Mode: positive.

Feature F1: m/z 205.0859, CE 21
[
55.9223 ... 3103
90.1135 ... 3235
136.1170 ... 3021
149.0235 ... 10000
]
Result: Composition C12H13O3+; not identified further. tR 1348 s.
Possible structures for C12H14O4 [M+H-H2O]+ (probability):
  0.11 Monobutyl phthalate, CCCCOC(=O)c1ccccc1C(=O)O
  0.89 other
Annotated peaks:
  m/z 149.0235 C8H5O3+ loss of C4H8

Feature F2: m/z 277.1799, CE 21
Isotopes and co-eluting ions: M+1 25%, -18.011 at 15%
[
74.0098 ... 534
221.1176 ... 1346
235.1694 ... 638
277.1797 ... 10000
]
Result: Composition C17H25O3+; not identified further. tR 1349 s.
Annotated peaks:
  m/z 277.1797 precursor
  m/z 235.1694 C15H23O2+ loss of C2H2O
  m/z 221.1176 C13H17O3+ loss of C4H8

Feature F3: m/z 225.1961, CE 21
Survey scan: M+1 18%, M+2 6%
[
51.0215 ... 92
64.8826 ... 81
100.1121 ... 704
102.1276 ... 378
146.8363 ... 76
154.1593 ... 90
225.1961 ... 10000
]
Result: Composition C13H25N2O+; not identified further. tR 1350 s.
Annotated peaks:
  m/z 225.1961 precursor
  m/z 154.1593 C10H20N+ loss of C3H5NO
  m/z 102.1276 C6H16N+ loss of C7H9NO
  m/z 100.1121 C6H14N+ loss of C7H11NO

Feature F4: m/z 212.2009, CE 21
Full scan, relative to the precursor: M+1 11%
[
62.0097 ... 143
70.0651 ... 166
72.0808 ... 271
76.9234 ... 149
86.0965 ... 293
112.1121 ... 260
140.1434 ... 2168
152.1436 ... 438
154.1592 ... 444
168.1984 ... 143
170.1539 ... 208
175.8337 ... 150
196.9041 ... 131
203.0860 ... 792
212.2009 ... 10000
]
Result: Composition C13H26NO+; not identified further. tR 1350 s.
Annotated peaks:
  m/z 212.2009 precursor
  m/z 170.1539 C10H20NO+ loss of C3H6
  m/z 154.1592 C10H20N+ loss of C3H6O
  m/z 152.1436 C10H18N+ loss of C3H8O
  m/z 140.1434 C9H18N+ loss of C4H8O
  m/z 112.1121 C7H14N+ loss of C6H12O
  m/z 86.0965 C5H12N+ loss of C8H14O
  m/z 72.0808 C4H10N+ loss of C9H16O
  m/z 70.0651 C4H8N+ loss of C9H18O

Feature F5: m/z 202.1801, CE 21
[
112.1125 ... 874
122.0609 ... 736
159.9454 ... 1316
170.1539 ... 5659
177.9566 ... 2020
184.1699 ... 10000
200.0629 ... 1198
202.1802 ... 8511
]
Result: C11H24NO2+; most likely C11H23NO2 as [M+H]+. No structure assigned. tR 1350 s.
Possible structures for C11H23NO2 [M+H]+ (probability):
  0.11 11-aminoundecanoicacid, NCCCCCCCCCCC(=O)O
  0.89 other
Annotated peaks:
  m/z 202.1802 precursor
  m/z 184.1699 C11H22NO+ loss of H2O
  m/z 170.1539 C10H20NO+ loss of CH4O
  m/z 112.1125 C7H14N+ loss of C4H10O2

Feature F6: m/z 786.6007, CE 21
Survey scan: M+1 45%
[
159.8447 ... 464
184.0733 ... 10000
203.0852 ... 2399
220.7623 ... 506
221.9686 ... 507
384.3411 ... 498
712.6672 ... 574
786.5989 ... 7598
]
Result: Level 3: PC 36:2 | C44H84NO8P | [M+H]+. tR 1351 s.
Annotated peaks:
  m/z 786.5989 precursor
  m/z 203.0852 C16H11+
  m/z 184.0733 C5H15NO4P+

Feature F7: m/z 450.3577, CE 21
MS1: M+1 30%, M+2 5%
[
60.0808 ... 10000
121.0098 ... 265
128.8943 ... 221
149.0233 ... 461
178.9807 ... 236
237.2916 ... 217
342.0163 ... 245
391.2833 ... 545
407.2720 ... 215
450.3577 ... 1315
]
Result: Composition C27H48NO4+; not identified further. tR 1352 s.
Annotated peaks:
  m/z 450.3577 precursor
  m/z 391.2833 C24H39O4+ loss of C3H9N
  m/z 149.0233 C8H5O3+
  m/z 60.0808 C3H10N+

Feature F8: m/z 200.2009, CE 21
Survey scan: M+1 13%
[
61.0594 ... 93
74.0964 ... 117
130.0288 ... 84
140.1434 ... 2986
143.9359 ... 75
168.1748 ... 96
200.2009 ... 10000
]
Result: C12H26NO+; most likely C12H25NO as [M+H]+. No structure assigned. tR 1353 s.
Annotated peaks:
  m/z 200.2009 precursor
  m/z 140.1434 C9H18N+ loss of C3H8O

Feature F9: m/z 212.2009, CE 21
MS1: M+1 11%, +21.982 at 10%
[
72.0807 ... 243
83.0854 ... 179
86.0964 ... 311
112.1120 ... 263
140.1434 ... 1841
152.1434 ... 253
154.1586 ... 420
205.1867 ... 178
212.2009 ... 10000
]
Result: Composition C13H26NO+; not identified further. tR 1359 s.
Annotated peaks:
  m/z 212.2009 precursor
  m/z 154.1586 C10H20N+ loss of C3H6O
  m/z 152.1434 C10H18N+ loss of C3H8O
  m/z 140.1434 C9H18N+ loss of C4H8O
  m/z 112.1120 C7H14N+ loss of C6H12O
  m/z 86.0964 C5H12N+ loss of C8H14O
  m/z 83.0854 C6H11+ loss of C7H15NO
  m/z 72.0807 C4H10N+ loss of C9H16O

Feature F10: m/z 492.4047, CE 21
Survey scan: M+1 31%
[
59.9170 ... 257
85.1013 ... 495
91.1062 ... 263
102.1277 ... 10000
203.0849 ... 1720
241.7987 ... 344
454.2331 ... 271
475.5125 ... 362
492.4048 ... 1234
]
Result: Tentative composition C30H54NO4+. tR 1359 s.
Annotated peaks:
  m/z 492.4048 precursor
  m/z 102.1277 C6H16N+
  m/z 85.1013 C6H13+

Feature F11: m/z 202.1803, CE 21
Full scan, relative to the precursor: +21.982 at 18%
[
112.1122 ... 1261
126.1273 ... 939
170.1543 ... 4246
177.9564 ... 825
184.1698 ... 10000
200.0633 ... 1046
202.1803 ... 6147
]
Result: C11H24NO2+; most likely C11H23NO2 as [M+H]+. No structure assigned. tR 1360 s.
Possible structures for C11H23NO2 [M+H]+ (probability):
  0.11 11-aminoundecanoicacid, NCCCCCCCCCCC(=O)O
  0.89 other
Annotated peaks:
  m/z 202.1803 precursor
  m/z 184.1698 C11H22NO+ loss of H2O
  m/z 170.1543 C10H20NO+ loss of CH4O
  m/z 126.1273 C8H16N+ loss of C3H8O2
  m/z 112.1122 C7H14N+ loss of C4H10O2

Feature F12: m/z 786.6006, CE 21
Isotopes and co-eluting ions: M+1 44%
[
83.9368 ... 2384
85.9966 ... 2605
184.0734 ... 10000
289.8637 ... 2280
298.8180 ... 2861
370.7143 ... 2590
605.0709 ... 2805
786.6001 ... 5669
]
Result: Level 3: PC 36:2 | C44H84NO8P | [M+H]+. tR 1361 s.
Annotated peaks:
  m/z 786.6001 precursor
  m/z 184.0734 C5H15NO4P+

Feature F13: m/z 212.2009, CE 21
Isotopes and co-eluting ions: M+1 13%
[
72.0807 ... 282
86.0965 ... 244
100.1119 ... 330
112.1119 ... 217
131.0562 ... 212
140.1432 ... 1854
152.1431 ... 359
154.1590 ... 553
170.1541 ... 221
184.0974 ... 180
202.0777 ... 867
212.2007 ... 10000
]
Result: Composition C13H26NO+; not identified further. tR 1367 s.
Annotated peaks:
  m/z 212.2007 precursor
  m/z 170.1541 C10H20NO+ loss of C3H6
  m/z 154.1590 C10H20N+ loss of C3H6O
  m/z 152.1431 C10H18N+ loss of C3H8O
  m/z 140.1432 C9H18N+ loss of C4H8O
  m/z 112.1119 C7H14N+ loss of C6H12O
  m/z 100.1119 C6H14N+ loss of C7H12O
  m/z 86.0965 C5H12N+ loss of C8H14O
  m/z 72.0807 C4H10N+ loss of C9H16O

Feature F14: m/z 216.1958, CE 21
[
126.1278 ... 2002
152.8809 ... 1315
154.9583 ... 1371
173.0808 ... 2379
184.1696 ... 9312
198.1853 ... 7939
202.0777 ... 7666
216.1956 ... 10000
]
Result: Composition C12H26NO2+; not identified further. tR 1369 s.
Annotated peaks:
  m/z 216.1956 precursor
  m/z 198.1853 C12H24NO+ loss of H2O
  m/z 184.1696 C11H22NO+ loss of CH4O
  m/z 126.1278 C8H16N+ loss of C4H10O2

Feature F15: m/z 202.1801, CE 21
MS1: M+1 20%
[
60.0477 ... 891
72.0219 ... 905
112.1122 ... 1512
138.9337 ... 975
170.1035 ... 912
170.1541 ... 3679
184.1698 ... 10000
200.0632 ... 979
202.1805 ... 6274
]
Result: C11H24NO2+; most likely C11H23NO2 as [M+H]+. No structure assigned. tR 1369 s.
Possible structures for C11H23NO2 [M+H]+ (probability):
  0.11 11-aminoundecanoicacid, NCCCCCCCCCCC(=O)O
  0.89 other
Annotated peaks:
  m/z 202.1805 precursor
  m/z 184.1698 C11H22NO+ loss of H2O
  m/z 170.1541 C10H20NO+ loss of CH4O
  m/z 112.1122 C7H14N+ loss of C4H10O2

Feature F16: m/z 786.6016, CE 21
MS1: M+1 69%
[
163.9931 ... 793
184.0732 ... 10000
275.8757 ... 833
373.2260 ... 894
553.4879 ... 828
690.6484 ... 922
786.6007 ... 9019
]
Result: PC 36:2, C44H84NO8P, [M+H]+; phosphatidylcholine by its class-specific fragments. tR 1370 s.
Annotated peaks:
  m/z 786.6007 precursor
  m/z 184.0732 C5H15NO4P+

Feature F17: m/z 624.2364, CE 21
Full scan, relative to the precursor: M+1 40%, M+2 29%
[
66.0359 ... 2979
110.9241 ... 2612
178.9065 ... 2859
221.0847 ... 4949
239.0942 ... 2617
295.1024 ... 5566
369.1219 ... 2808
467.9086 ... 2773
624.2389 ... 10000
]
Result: Not annotated. tR 1371 s.

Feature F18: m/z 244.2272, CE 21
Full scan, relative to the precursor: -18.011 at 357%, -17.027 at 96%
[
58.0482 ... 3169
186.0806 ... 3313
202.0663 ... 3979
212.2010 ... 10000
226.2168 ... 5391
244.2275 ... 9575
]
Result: Composition C14H30NO2+; not identified further. tR 1374 s.
Annotated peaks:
  m/z 244.2275 precursor
  m/z 226.2168 C14H28NO+ loss of H2O
  m/z 212.2010 C13H26NO+ loss of CH4O

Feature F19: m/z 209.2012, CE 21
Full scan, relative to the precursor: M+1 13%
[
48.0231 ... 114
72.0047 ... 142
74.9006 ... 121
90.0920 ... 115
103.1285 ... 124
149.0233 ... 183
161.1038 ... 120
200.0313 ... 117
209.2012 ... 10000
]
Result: Unknown. tR 1375 s.

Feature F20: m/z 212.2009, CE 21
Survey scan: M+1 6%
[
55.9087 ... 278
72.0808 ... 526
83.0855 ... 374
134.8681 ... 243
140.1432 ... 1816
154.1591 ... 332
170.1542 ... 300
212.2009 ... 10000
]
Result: Composition C13H26NO+; not identified further. tR 1376 s.
Annotated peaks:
  m/z 212.2009 precursor
  m/z 170.1542 C10H20NO+ loss of C3H6
  m/z 154.1591 C10H20N+ loss of C3H6O
  m/z 140.1432 C9H18N+ loss of C4H8O
  m/z 83.0855 C6H11+ loss of C7H15NO
  m/z 72.0808 C4H10N+ loss of C9H16O

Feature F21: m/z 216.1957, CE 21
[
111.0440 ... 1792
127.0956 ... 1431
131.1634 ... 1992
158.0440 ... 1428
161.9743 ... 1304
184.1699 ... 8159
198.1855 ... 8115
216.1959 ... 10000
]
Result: C12H26NO2+; most likely C12H25NO2 as [M+H]+. No structure assigned. tR 1378 s.
Annotated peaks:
  m/z 216.1959 precursor
  m/z 198.1855 C12H24NO+ loss of H2O
  m/z 184.1699 C11H22NO+ loss of CH4O

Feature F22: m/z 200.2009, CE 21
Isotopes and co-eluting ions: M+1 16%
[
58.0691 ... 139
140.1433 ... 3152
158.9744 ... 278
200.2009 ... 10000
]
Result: Composition C12H26NO+; not identified further. tR 1379 s.
Annotated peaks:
  m/z 200.2009 precursor
  m/z 140.1433 C9H18N+ loss of C3H8O

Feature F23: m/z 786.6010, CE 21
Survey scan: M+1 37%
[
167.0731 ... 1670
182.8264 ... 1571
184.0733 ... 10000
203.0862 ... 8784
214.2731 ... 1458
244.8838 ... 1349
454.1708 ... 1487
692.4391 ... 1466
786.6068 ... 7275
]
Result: Lipid: PC 36:2 (C44H84NO8P, [M+H]+). tR 1383 s.
Annotated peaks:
  m/z 786.6068 precursor
  m/z 203.0862 C16H11+
  m/z 184.0733 C5H15NO4P+
  m/z 167.0731 C12H9N+•

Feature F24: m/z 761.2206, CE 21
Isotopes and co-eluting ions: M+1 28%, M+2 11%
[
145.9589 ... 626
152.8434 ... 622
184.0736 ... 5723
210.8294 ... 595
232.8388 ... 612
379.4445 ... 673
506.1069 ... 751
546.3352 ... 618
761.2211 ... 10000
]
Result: Unknown. tR 1384 s.

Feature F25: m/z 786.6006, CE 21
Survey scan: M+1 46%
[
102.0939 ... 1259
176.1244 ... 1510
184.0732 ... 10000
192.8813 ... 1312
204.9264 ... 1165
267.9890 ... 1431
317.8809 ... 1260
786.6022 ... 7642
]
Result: [M+H]+ of PC 36:2, C44H84NO8P (rule-based lipid annotation). Only the total of carbons and double bonds is known. tR 1395 s.
Annotated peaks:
  m/z 786.6022 precursor
  m/z 184.0732 C5H15NO4P+

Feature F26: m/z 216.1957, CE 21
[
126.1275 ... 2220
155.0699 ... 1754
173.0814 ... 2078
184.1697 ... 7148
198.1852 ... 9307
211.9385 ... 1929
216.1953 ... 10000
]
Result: C12H26NO2+; most likely C12H25NO2 as [M+H]+. No structure assigned. tR 1395 s.
Annotated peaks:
  m/z 216.1953 precursor
  m/z 198.1852 C12H24NO+ loss of H2O
  m/z 184.1697 C11H22NO+ loss of CH4O
  m/z 126.1275 C8H16N+ loss of C4H10O2

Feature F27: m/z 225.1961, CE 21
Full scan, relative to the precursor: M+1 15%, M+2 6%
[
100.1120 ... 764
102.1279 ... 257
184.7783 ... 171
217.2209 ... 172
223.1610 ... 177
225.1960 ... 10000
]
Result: Composition C13H25N2O+; not identified further. tR 1403 s.
Possible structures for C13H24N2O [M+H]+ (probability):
  0.36 Dicyclohexylurea, O=C(NC1CCCCC1)NC1CCCCC1
  0.64 other
Annotated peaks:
  m/z 225.1960 precursor
  m/z 102.1279 C6H16N+ loss of C7H9NO
  m/z 100.1120 C6H14N+ loss of C7H11NO

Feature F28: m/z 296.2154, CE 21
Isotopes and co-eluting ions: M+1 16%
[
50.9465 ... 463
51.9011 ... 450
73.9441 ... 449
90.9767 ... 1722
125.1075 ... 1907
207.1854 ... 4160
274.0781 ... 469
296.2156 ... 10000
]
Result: Not annotated. tR 1404 s.

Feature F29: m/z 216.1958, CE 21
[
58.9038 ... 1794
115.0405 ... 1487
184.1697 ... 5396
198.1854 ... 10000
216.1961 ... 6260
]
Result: Composition C12H26NO2+; not identified further. tR 1408 s.
Annotated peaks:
  m/z 216.1961 precursor
  m/z 198.1854 C12H24NO+ loss of H2O
  m/z 184.1697 C11H22NO+ loss of CH4O

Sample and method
Species: Homo sapiens; human cytomegalovirus
Instrument: Thermo Orbitrap Exploris 240
Method: positive mode, reversed phase C18
Strain: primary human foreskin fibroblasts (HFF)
Treatment: HCMV infection with vehicle (water)
Material: cultured primary fibroblast cells
Time: 72 hours post infection
Sample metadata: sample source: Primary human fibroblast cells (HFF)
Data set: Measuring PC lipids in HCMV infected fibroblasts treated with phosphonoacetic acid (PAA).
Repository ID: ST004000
